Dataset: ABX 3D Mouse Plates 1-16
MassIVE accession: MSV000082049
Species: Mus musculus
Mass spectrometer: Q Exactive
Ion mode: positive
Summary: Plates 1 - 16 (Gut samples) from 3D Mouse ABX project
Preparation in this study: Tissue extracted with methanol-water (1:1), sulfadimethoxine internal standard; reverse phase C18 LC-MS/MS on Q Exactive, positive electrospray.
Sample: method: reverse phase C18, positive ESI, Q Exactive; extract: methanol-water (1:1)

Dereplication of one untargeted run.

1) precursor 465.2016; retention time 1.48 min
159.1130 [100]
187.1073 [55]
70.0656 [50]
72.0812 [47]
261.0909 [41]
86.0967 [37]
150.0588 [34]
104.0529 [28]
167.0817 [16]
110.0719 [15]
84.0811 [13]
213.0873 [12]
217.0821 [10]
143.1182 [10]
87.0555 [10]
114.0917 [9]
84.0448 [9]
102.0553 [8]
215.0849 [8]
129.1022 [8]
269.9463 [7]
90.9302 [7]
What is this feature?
Likely formula C18H32N4O8S ([M+H]+, ion C18H33N4O8S+).
Candidates for C18H32N4O8S [M+H]+, with the chance of each: CSCCC(NC(=O)C(CCC(=O)O)NC(=O)C(NC(=O)C(N)CO)C(C)C)C(=O)O (in silico) (0.17); none of these (0.83)
Assigned peaks: 261.0909: C10H17N2O4S+; 217.0821: C8H13N2O5+; 215.0849: C9H15N2O2S+; 213.0873: C9H13N2O4+; 187.1073: C8H15N2O3+; 167.0817: C8H11N2O2+; 159.1130: C7H15N2O2+; 150.0588: C5H12NO2S+; 143.1182: C7H15N2O+; 114.0917: C6H12NO+; 110.0719: C5H8N3+; 104.0529: C4H10NS+; 102.0553: C4H8NO2+; 87.0555: C3H7N2O+; 86.0967: C5H12N+; 84.0811: C5H10N+; 84.0448: C4H6NO+; 72.0812: C4H10N+; 70.0656: C4H8N+

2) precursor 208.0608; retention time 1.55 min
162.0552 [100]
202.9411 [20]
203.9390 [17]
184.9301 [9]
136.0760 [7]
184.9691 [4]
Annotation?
Likely formula C10H9NO4 ([M+H]+, ion C10H10NO4+).
Assigned peaks: 162.0552: C9H8NO2+ (CH2O2 lost); 136.0760: C8H10NO+ (C2O3 lost)

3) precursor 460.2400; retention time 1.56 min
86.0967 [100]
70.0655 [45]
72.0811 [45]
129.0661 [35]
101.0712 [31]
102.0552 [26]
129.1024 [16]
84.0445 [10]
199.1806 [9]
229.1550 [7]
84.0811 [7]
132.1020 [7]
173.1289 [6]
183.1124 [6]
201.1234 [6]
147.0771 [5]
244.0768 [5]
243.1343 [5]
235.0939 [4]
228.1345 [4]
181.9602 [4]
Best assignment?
Ion formula C19H34N5O8+; adduct and structure open.
Assigned peaks: 244.0768: C17H10NO+; 243.1343: C11H19N2O4+; 235.0939: C8H15N2O6+; 229.1550: C11H21N2O3+; 228.1345: C10H18N3O3+; 201.1234: C9H17N2O3+; 199.1806: C11H23N2O+; 183.1124: C9H15N2O2+; 173.1289: C8H17N2O2+; 147.0771: C5H11N2O3+; 132.1020: C6H14NO2+; 129.0661: C5H9N2O2+; 102.0552: C4H8NO2+; 101.0712: C4H9N2O+; 86.0967: C5H12N+; 84.0811: C5H10N+; 84.0445: C4H6NO+; 72.0811: C4H10N+; 70.0655: C4H8N+

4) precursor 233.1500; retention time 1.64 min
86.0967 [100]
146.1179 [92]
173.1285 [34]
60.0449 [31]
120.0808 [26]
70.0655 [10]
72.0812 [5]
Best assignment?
Likely formula C10H20N2O4 ([M+H]+, ion C10H21N2O4+). Likely class: Carboxylic acids and derivatives.
Candidates for C10H20N2O4 [M+H]+, with the chance of each: CCC(C)C(NC(=O)C(N)CO)C(=O)OC (in silico) (0.12); none of these (0.88)
Assigned peaks: 173.1285: C8H17N2O2+ (C2H4O2 lost); 146.1179: C7H16NO2+ (C3H5NO2 lost); 120.0808: C8H10N+; 86.0967: C5H12N+; 72.0812: C4H10N+; 70.0655: C4H8N+; 60.0449: C2H6NO+

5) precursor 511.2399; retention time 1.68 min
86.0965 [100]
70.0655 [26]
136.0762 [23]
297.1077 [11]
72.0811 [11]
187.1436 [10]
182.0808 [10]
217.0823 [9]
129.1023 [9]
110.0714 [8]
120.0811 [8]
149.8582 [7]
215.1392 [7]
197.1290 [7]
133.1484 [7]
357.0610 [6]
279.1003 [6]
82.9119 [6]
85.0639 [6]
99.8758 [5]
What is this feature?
Likely formula C23H34N4O9 ([M+H]+, ion C23H35N4O9+).
Candidates for C23H34N4O9 [M+H]+, with the chance of each: CC(C)CC(N)C(=O)NC(C(=O)NC(CC(=O)O)C(=O)NC(Cc1ccc(O)cc1)C(=O)O)C(C)O (in silico) (0.15); CCC(C)C(N)C(=O)NC(C(=O)NC(CC(=O)O)C(=O)NC(Cc1ccc(O)cc1)C(=O)O)C(C)O (in silico) (0.03); none of these (0.82)
Assigned peaks: 297.1077: C13H17N2O6+; 217.0823: C8H13N2O5+; 215.1392: C10H19N2O3+; 197.1290: C10H17N2O2+; 187.1436: C9H19N2O2+; 182.0808: C9H12NO3+; 136.0762: C8H10NO+; 120.0811: C8H10N+; 110.0714: C5H8N3+; 86.0965: C5H12N+; 72.0811: C4H10N+; 70.0655: C4H8N+
